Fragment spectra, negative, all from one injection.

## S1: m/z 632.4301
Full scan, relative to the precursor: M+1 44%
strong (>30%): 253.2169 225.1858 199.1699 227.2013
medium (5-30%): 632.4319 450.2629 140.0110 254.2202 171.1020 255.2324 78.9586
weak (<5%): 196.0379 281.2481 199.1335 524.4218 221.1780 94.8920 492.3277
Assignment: PE 28:1, C33H64NO8P, [M-H]-; phosphatidylethanolamine by its class-specific fragments. Observed at 83 s. CE 35.
Annotated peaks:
78.9586 = O3P-
140.0110 = C2H7NO4P-
171.1020 = C9H15O3-
196.0379 = C5H11NO5P-
199.1699 = C12H23O2-
225.1858 = C14H25O2-
227.2013 = C14H27O2-
253.2169 = C16H29O2-
255.2324 = C16H31O2-
281.2481 = C18H33O2-
632.4319 = C33H63NO8P- precursor

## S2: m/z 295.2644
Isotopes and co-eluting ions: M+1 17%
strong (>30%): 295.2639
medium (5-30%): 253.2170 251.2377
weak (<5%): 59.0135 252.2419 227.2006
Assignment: C19H35O2-; most likely C19H36O2 as [M-H]-. No structure assigned. (p = 0.90). Observed at 63 s. CE 35.
Annotated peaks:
251.2377 = C17H31O-
253.2170 = C16H29O2-
295.2639 = C19H35O2- precursor

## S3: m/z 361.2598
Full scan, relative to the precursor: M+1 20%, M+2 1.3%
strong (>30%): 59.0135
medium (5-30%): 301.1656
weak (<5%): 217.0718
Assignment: The ion is C19H37O6-. (p = 0.97). Observed at 70 s. CE 35.
Annotated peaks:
59.0135 = C2H3O2-

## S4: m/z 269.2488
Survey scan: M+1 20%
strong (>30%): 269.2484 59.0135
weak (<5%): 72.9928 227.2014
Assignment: The ion is C17H33O2-. (p = 0.93). Observed at 64 s. CE 35.
Annotated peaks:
59.0135 = C2H3O2-
269.2484 = C17H33O2- precursor

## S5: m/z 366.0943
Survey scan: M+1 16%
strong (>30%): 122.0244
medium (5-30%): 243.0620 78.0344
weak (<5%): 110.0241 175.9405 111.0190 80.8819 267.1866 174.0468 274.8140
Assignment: Formula C15H17N3O8 ([M-H]-), rings plus double bonds: 9. No structure assigned. Observed at 159 s. CE 35.
Annotated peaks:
78.0344 = C5H4N-
122.0244 = C6H4NO2-
243.0620 = C9H11N2O6-

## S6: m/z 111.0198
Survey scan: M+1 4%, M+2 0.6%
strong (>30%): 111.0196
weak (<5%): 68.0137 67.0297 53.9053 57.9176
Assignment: The ion is C4H3N2O2-. (p = 0.94). Observed at 110 s. CE 35.
Annotated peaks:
67.0297 = C3H3N2-
68.0137 = C3H2NO-
111.0196 = C4H3N2O2- precursor

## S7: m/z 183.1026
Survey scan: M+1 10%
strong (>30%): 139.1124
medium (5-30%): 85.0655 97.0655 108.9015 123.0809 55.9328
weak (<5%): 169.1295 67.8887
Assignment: C10H15O3-; most likely C10H16O3 as [M-H]-. No structure assigned. (p = 0.97). Observed at 73 s. CE 35.
Annotated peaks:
85.0655 = C5H9O-
97.0655 = C6H9O-
123.0809 = C8H11O-
139.1124 = C9H15O-

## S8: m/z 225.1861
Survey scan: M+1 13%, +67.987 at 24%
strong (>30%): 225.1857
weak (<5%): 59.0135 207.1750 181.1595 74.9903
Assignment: C14H25O2-; most likely C14H26O2 as [M-H]-. No structure assigned. Class: Fatty Acyls. (p = 0.98). Observed at 67 s. CE 35.
Annotated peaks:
59.0135 = C2H3O2-
181.1595 = C12H21O-
207.1750 = C14H23O-
225.1857 = C14H25O2- precursor

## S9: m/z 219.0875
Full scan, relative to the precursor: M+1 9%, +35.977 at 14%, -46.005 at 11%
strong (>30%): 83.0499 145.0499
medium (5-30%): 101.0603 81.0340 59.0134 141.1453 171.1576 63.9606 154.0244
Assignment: The ion is C9H15O6-. Class: Hydroxy acids and derivatives. (p = 1.00). Observed at 176 s. CE 35.
Annotated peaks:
59.0134 = C2H3O2-
81.0340 = C5H5O-
83.0499 = C5H7O-
101.0603 = C5H9O2-
145.0499 = C6H9O4-

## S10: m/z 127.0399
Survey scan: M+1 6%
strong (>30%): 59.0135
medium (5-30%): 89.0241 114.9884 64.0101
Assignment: The ion is C6H7O3-. (p = 0.91). Observed at 162 s. CE 35.
Annotated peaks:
59.0135 = C2H3O2-
89.0241 = C3H5O3-

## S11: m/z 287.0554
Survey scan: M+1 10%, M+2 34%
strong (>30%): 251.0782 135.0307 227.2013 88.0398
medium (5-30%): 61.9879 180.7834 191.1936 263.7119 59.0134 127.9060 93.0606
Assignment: The ion is C10H12ClN4O4-. (p = 0.95). Observed at 176 s. CE 35.
Annotated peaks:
59.0134 = C2H3O2-
88.0398 = C3H6NO2-
135.0307 = C5H3N4O-
251.0782 = C10H11N4O4-

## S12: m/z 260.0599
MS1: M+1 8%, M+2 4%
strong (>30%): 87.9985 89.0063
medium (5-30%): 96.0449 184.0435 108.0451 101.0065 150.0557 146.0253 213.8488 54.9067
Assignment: C10H14NO5S-; most likely C10H15NO5S as [M-H]-. No structure assigned. (p = 0.97). Observed at 81 s. CE 35.
Annotated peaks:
89.0063 = C3H5OS-
96.0449 = C5H6NO-
101.0065 = C4H5OS-
108.0451 = C6H6NO-
150.0557 = C8H8NO2-
184.0435 = C8H10NO2S-

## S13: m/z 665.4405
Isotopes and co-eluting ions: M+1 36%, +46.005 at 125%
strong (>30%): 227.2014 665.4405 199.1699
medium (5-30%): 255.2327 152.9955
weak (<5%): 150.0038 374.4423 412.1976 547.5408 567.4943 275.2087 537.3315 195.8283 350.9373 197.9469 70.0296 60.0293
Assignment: Level 3: PG 14:0_14:0 | C34H67O10P | [M-H]-. Observed at 63 s. CE 35.
Annotated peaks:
152.9955 = C3H6O5P-
199.1699 = C12H23O2-
227.2014 = C14H27O2-
255.2327 = C16H31O2-
665.4405 = C34H66O10P- precursor

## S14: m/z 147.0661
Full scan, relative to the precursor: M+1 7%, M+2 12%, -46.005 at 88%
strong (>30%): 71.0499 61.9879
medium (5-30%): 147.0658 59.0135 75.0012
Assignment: The ion is C6H11O4-. (p = 0.99). Observed at 102 s. CE 35.
Annotated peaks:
59.0135 = C2H3O2-
71.0499 = C4H7O-
147.0658 = C6H11O4- precursor

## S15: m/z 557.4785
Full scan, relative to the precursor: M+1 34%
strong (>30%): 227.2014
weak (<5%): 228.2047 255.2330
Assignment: Tentative composition C33H65O6-. Another ion of the same compound would help confirm this. (p = 0.77). Observed at 68 s. CE 35.
Annotated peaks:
227.2014 = C14H27O2-

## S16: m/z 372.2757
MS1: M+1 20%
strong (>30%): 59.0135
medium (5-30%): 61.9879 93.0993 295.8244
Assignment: The ion is C20H38NO5-. (p = 0.98). Observed at 74 s. CE 35.
Annotated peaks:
59.0135 = C2H3O2-

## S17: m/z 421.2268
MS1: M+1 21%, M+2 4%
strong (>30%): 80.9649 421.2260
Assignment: C20H37O7S-; most likely C20H38O7S as [M-H]-. No structure assigned. Class: Fatty Acyls. (p = 0.98). Observed at 53 s. CE 35.
Annotated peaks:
80.9649 = HO3S-
421.2260 = C20H37O7S- precursor
Ranked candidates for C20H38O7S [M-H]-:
30% Docusate, CCCCC(CC)COC(=O)CC(C(=O)OCC(CC)CCCC)S(=O)(=O)O
8% 1,4-dioctoxy-1,4-dioxobutane-2-sulfonic acid, CCCCCCCCOC(=O)CC(C(=O)OCCCCCCCC)S(=O)(=O)O
7% CC(COC(=O)CC(C(=O)OCC(C)CC(C)(C)C)S(=O)(=O)O)CC(C)(C)C
4% 1,4-di(octan-4-yloxy)-1,4-dioxobutane-2-sulfonic acid, CCCCC(CCC)OC(=O)CC(C(=O)OC(CCC)CCCC)S(=O)(=O)O
4% 2,3-bis(2-ethylhexyl)-2-sulfobutanedioic acid, CCCCC(CC)CC(C(=O)O)C(CC(CC)CCCC)(C(=O)O)S(=O)(=O)O
47% none of these

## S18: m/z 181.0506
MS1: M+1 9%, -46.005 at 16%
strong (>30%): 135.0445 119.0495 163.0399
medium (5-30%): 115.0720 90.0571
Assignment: The ion is C9H9O4-. (p = 1.00). Observed at 115 s. CE 35.
Annotated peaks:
119.0495 = C8H7O-
135.0445 = C8H7O2-
163.0399 = C9H7O3-

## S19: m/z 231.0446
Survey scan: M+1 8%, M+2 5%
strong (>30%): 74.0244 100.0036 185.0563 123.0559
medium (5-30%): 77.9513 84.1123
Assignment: C8H11N2O4S-; most likely C8H12N2O4S as [M-H]-. No structure assigned. Class: Carboxylic acids and derivatives. (p = 0.96). Observed at 175 s. CE 35.
Annotated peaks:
74.0244 = C2H4NO2-
100.0036 = C3H2NO3-
123.0559 = C6H7N2O-
185.0563 = C7H9N2O4-

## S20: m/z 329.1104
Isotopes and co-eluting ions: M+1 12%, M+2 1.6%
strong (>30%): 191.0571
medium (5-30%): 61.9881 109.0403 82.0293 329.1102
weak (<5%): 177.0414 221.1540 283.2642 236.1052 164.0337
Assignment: Level 4: C12H17N4O7-. Observed at 168 s. CE 35.
Annotated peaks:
82.0293 = C4H4NO-
109.0403 = C5H5N2O-
177.0414 = C7H5N4O2-
191.0571 = C8H7N4O2-
329.1102 = C12H17N4O7- precursor

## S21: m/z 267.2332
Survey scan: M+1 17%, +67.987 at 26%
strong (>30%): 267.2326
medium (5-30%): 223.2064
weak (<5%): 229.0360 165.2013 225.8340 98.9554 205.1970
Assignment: The ion is C17H31O2-. (p = 0.93). Observed at 64 s. CE 35.
Annotated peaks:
223.2064 = C15H27O-
267.2326 = C17H31O2- precursor

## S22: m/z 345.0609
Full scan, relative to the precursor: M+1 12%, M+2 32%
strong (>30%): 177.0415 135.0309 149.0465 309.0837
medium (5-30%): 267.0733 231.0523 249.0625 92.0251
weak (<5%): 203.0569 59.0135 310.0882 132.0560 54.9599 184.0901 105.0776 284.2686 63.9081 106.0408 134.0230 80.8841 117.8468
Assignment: C12H14ClN4O6-; most likely C12H14N4O6 as [M+Cl]-. No structure assigned. (p = 0.98). Observed at 114 s. CE 35.
Annotated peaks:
59.0135 = C2H3O2-
92.0251 = C4H2N3-
135.0309 = C5H3N4O-
149.0465 = C6H5N4O-
177.0415 = C7H5N4O2-
203.0569 = C9H7N4O2-
231.0523 = C10H7N4O3-
249.0625 = C10H9N4O4-
267.0733 = C10H11N4O5-
309.0837 = C12H13N4O6-
Ranked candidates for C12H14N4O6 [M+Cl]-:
10% CC(=O)OCC1OC(n2cnc3c(=O)[nH]cnc32)C(O)C1O
90% none of these

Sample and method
Organism: Vibrio cholerae
Instrument: Thermo Fusion Orbitrap
Sample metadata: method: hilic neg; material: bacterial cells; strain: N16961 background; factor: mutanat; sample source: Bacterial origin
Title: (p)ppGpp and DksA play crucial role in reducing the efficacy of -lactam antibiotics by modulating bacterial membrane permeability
